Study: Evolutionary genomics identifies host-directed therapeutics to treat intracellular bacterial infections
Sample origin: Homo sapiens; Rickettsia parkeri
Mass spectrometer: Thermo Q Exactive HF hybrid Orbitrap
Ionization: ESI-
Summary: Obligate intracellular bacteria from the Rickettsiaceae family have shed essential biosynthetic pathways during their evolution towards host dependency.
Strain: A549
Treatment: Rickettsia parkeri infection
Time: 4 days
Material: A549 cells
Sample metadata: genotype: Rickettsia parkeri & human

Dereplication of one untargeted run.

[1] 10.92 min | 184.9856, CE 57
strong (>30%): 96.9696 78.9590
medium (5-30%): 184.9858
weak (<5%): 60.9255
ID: Ion C3H6O7P-, likely [M-H]- of C3H7O7P; structure open. Estimated probability 0.99.
Peak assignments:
78.9590 O3P-
96.9696 H2O4P- loss of C3H4O3
184.9858 C3H6O7P- (precursor)
Possible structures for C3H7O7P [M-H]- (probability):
3-phosphoglyceric acid, O=C(O)C(O)COP(=O)(O)O: 0.30
2-phosphoglyceric acid, O=C(O)C(CO)OP(=O)(O)O: 0.13
none of these: 0.57

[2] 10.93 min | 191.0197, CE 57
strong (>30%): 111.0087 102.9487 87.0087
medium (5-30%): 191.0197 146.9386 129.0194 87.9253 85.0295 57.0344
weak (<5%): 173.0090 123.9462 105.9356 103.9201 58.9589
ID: [M-H]-, C6H8O7, O=C(O)CC(O)(CC(=O)O)C(=O)O, Citric acid [level 2] A positional isomer or stereoisomer could give the same spectrum. Class: Carboxylic acids and derivatives.
Peak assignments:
57.0344 C3H5O-
85.0295 C4H5O2-
87.0087 C3H3O3-
111.0087 C5H3O3- loss of CH4O4
129.0194 C5H5O4- loss of CH2O3
173.0090 C6H5O6- loss of H2O
191.0197 C6H7O7- (precursor)

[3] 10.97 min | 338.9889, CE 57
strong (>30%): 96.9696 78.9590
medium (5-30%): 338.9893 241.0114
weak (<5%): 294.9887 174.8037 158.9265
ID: Ion C6H13O12P2-, likely [M-H]- of C6H14O12P2; structure open. Likely class: Organooxygen compounds. Estimated probability 0.98.
Peak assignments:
78.9590 O3P-
96.9696 H2O4P-
241.0114 C6H10O8P- loss of H3PO4
338.9893 C6H13O12P2- (precursor)
Possible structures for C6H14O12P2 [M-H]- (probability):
Fosfructose, O=P(O)(O)OCC1OC(O)(COP(=O)(O)O)C(O)C1O: 0.30
1,6-di-O-phosphono-fructose, O=C(COP(=O)(O)O)C(O)C(O)C(O)COP(=O)(O)O: 0.14
Fructose 2,6-bisphosphate, O=P(O)(O)OCC1OC(CO)(OP(=O)(O)O)C(O)C1O: 0.13
none of these: 0.43

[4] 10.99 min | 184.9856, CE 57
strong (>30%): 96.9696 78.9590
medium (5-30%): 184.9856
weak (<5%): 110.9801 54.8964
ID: Ion C3H6O7P-, likely [M-H]- of C3H7O7P; structure open. Estimated probability 0.96.
Peak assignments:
78.9590 O3P-
96.9696 H2O4P- loss of C3H4O3
184.9856 C3H6O7P- (precursor)
Possible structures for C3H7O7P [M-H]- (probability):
2-phosphoglyceric acid, O=C(O)C(CO)OP(=O)(O)O: 0.16
3-phosphoglyceric acid, O=C(O)C(O)COP(=O)(O)O: 0.16
phosphono 2,3-dihydroxypropanoate, O=C(OP(=O)(O)O)C(O)CO: 0.04
none of these: 0.64

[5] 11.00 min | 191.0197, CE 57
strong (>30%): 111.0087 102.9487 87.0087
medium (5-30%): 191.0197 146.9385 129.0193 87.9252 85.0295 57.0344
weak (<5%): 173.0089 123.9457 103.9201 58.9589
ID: Putatively Citric acid (C6H8O7, [M-H]-): O=C(O)CC(O)(CC(=O)O)C(=O)O Isomers are not excluded. Belongs to Carboxylic acids and derivatives.
Peak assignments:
57.0344 C3H5O-
85.0295 C4H5O2-
87.0087 C3H3O3-
111.0087 C5H3O3- loss of CH4O4
129.0193 C5H5O4- loss of CH2O3
173.0089 C6H5O6- loss of H2O
191.0197 C6H7O7- (precursor)

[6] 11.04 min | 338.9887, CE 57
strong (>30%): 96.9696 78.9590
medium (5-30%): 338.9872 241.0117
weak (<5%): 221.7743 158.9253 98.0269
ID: Ion C6H13O12P2-, likely [M-H]- of C6H14O12P2; structure open. Likely class: Organooxygen compounds. Estimated probability 0.97.
Peak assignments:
78.9590 O3P-
96.9696 H2O4P-
241.0117 C6H10O8P- loss of H3PO4
338.9872 C6H13O12P2- (precursor)
Possible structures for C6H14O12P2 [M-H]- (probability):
Fosfructose, O=P(O)(O)OCC1OC(O)(COP(=O)(O)O)C(O)C1O: 0.30
1,6-di-O-phosphono-fructose, O=C(COP(=O)(O)O)C(O)C(O)C(O)COP(=O)(O)O: 0.14
Fructose 2,6-bisphosphate, O=P(O)(O)OCC1OC(CO)(OP(=O)(O)O)C(O)C1O: 0.13
none of these: 0.43

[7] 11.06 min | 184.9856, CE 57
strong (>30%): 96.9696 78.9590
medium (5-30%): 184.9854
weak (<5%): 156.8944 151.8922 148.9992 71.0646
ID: Ion C3H6O7P-, likely [M-H]- of C3H7O7P; structure open. Estimated probability 0.97.
Peak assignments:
78.9590 O3P-
96.9696 H2O4P- loss of C3H4O3
184.9854 C3H6O7P- (precursor)
Possible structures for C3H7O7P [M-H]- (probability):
3-phosphoglyceric acid, O=C(O)C(O)COP(=O)(O)O: 0.07
2-phosphoglyceric acid, O=C(O)C(CO)OP(=O)(O)O: 0.07
(1,2-dihydroxy-3-oxopropyl) dihydrogen phosphate, O=CC(O)C(O)OP(=O)(O)O: 0.03
none of these: 0.83

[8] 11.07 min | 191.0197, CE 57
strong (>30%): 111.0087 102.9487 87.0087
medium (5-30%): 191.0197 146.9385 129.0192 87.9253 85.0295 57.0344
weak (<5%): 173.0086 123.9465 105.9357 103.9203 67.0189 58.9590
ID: Citric acid, C6H8O7, [M-H]-, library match (level 2). SMILES O=C(O)CC(O)(CC(=O)O)C(=O)O Regioisomers cannot be ruled out by MS2. (Organic acids and derivatives / Carboxylic acids and derivatives).
Peak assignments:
57.0344 C3H5O-
85.0295 C4H5O2-
87.0087 C3H3O3-
111.0087 C5H3O3- loss of CH4O4
129.0192 C5H5O4- loss of CH2O3
173.0086 C6H5O6- loss of H2O
191.0197 C6H7O7- (precursor)

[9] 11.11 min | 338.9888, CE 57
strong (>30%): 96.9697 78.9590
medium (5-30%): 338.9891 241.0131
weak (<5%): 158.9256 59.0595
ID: Ion C6H13O12P2-, likely [M-H]- of C6H14O12P2; structure open. Likely class: Organooxygen compounds. Estimated probability 0.98.
Peak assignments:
78.9590 O3P-
96.9697 H2O4P-
338.9891 C6H13O12P2- (precursor)
Possible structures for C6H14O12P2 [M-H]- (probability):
Fosfructose, O=P(O)(O)OCC1OC(O)(COP(=O)(O)O)C(O)C1O: 0.30
1,6-di-O-phosphono-fructose, O=C(COP(=O)(O)O)C(O)C(O)C(O)COP(=O)(O)O: 0.14
Fructose 2,6-bisphosphate, O=P(O)(O)OCC1OC(CO)(OP(=O)(O)O)C(O)C1O: 0.13
none of these: 0.43

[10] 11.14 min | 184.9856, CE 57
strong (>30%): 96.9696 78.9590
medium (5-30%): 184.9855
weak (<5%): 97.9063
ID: Ion C3H6O7P-, likely [M-H]- of C3H7O7P; structure open. Estimated probability 0.93.
Peak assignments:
78.9590 O3P-
96.9696 H2O4P- loss of C3H4O3
184.9855 C3H6O7P- (precursor)
Possible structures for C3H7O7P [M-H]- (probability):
3-phosphoglyceric acid, O=C(O)C(O)COP(=O)(O)O: 0.38
2-phosphoglyceric acid, O=C(O)C(CO)OP(=O)(O)O: 0.21
(3-hydroperoxy-2-oxopropyl) dihydrogen phosphate, O=C(COO)COP(=O)(O)O: 0.04
phosphono 2,3-dihydroxypropanoate, O=C(OP(=O)(O)O)C(O)CO: 0.04
none of these: 0.33

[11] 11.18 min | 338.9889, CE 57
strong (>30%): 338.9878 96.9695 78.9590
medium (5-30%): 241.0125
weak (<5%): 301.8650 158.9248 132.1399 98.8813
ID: Ion C6H13O12P2-, likely [M-H]- of C6H14O12P2; structure open. Likely class: Organooxygen compounds. Estimated probability 0.98.
Peak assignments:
78.9590 O3P-
96.9695 H2O4P-
241.0125 C6H10O8P- loss of H3PO4
338.9878 C6H13O12P2- (precursor)
Possible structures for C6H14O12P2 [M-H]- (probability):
Fosfructose, O=P(O)(O)OCC1OC(O)(COP(=O)(O)O)C(O)C1O: 0.30
1,6-di-O-phosphono-fructose, O=C(COP(=O)(O)O)C(O)C(O)C(O)COP(=O)(O)O: 0.14
Fructose 2,6-bisphosphate, O=P(O)(O)OCC1OC(CO)(OP(=O)(O)O)C(O)C1O: 0.13
none of these: 0.43

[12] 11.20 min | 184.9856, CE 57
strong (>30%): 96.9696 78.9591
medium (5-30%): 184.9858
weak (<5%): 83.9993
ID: Ion C3H6O7P-, likely [M-H]- of C3H7O7P; structure open. Estimated probability 0.98.
Peak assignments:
78.9591 O3P-
96.9696 H2O4P- loss of C3H4O3
184.9858 C3H6O7P- (precursor)
Possible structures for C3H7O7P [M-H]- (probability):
3-phosphoglyceric acid, O=C(O)C(O)COP(=O)(O)O: 0.08
2-phosphoglyceric acid, O=C(O)C(CO)OP(=O)(O)O: 0.07
phosphono 2,3-dihydroxypropanoate, O=C(OP(=O)(O)O)C(O)CO: 0.03
none of these: 0.82

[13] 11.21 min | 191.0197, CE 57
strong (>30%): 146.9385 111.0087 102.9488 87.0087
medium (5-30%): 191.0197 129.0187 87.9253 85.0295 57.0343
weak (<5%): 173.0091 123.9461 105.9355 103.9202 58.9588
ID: Neutral formula C6H8O7 ([M-H]-); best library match Citric acid, SMILES O=C(O)CC(O)(CC(=O)O)C(=O)O. Isomers are not excluded. (Carboxylic acids and derivatives).
Peak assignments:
57.0343 C3H5O-
85.0295 C4H5O2-
87.0087 C3H3O3-
111.0087 C5H3O3- loss of CH4O4
129.0187 C5H5O4- loss of CH2O3
173.0091 C6H5O6- loss of H2O
191.0197 C6H7O7- (precursor)

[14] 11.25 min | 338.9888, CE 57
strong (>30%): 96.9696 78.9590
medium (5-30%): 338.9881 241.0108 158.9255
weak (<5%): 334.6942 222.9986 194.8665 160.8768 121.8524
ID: Ion C6H13O12P2-, likely [M-H]- of C6H14O12P2; structure open. Likely class: Organooxygen compounds. Estimated probability 0.97.
Peak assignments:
78.9590 O3P-
96.9696 H2O4P-
241.0108 C6H10O8P- loss of H3PO4
338.9881 C6H13O12P2- (precursor)
Possible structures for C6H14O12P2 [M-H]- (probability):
Fosfructose, O=P(O)(O)OCC1OC(O)(COP(=O)(O)O)C(O)C1O: 0.30
1,6-di-O-phosphono-fructose, O=C(COP(=O)(O)O)C(O)C(O)C(O)COP(=O)(O)O: 0.14
Fructose 2,6-bisphosphate, O=P(O)(O)OCC1OC(CO)(OP(=O)(O)O)C(O)C1O: 0.13
none of these: 0.43

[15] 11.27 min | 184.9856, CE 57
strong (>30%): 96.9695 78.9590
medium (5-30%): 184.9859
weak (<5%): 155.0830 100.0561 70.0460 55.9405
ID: Ion C3H6O7P-, likely [M-H]- of C3H7O7P; structure open. Estimated probability 1.00.
Peak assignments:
78.9590 O3P-
96.9695 H2O4P- loss of C3H4O3
184.9859 C3H6O7P- (precursor)
Possible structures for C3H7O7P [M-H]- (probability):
3-phosphoglyceric acid, O=C(O)C(O)COP(=O)(O)O: 0.30
2-phosphoglyceric acid, O=C(O)C(CO)OP(=O)(O)O: 0.20
phosphono 2,3-dihydroxypropanoate, O=C(OP(=O)(O)O)C(O)CO: 0.06
none of these: 0.44

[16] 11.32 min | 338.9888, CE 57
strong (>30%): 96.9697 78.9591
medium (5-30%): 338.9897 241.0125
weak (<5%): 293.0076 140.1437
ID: Ion C6H13O12P2-, likely [M-H]- of C6H14O12P2; structure open. Likely class: Organooxygen compounds. Estimated probability 0.99.
Peak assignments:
78.9591 O3P-
96.9697 H2O4P-
241.0125 C6H10O8P- loss of H3PO4
338.9897 C6H13O12P2- (precursor)
Possible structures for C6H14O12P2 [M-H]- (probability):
Fructose 2,6-bisphosphate, O=P(O)(O)OCC1OC(CO)(OP(=O)(O)O)C(O)C1O: 0.25
Fosfructose, O=P(O)(O)OCC1OC(O)(COP(=O)(O)O)C(O)C1O: 0.14
O=P(O)(O)OC1C(O)OC(CO)C(O)C1OP(=O)(O)O: 0.12
1,6-di-O-phosphono-fructose, O=C(COP(=O)(O)O)C(O)C(O)C(O)COP(=O)(O)O: 0.11
Glucose-1,6-diphosphate, O=P(O)(O)OCC1OC(OP(=O)(O)O)C(O)C(O)C1O: 0.07
none of these: 0.31

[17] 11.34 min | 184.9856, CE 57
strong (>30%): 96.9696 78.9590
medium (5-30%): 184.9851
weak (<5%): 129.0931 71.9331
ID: Ion C3H6O7P-, likely [M-H]- of C3H7O7P; structure open. Estimated probability 0.97.
Peak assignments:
78.9590 O3P-
96.9696 H2O4P- loss of C3H4O3
184.9851 C3H6O7P- (precursor)
Possible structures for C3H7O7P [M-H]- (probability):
3-phosphoglyceric acid, O=C(O)C(O)COP(=O)(O)O: 0.15
2-phosphoglyceric acid, O=C(O)C(CO)OP(=O)(O)O: 0.08
none of these: 0.77

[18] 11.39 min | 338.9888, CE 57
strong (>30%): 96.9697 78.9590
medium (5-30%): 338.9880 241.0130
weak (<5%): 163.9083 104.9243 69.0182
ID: Ion C6H13O12P2-, likely [M-H]- of C6H14O12P2; structure open. Likely class: Organooxygen compounds. Estimated probability 0.97.
Peak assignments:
78.9590 O3P-
96.9697 H2O4P-
338.9880 C6H13O12P2- (precursor)
Possible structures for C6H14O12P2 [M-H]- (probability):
Fosfructose, O=P(O)(O)OCC1OC(O)(COP(=O)(O)O)C(O)C1O: 0.30
1,6-di-O-phosphono-fructose, O=C(COP(=O)(O)O)C(O)C(O)C(O)COP(=O)(O)O: 0.14
Fructose 2,6-bisphosphate, O=P(O)(O)OCC1OC(CO)(OP(=O)(O)O)C(O)C1O: 0.13
none of these: 0.43
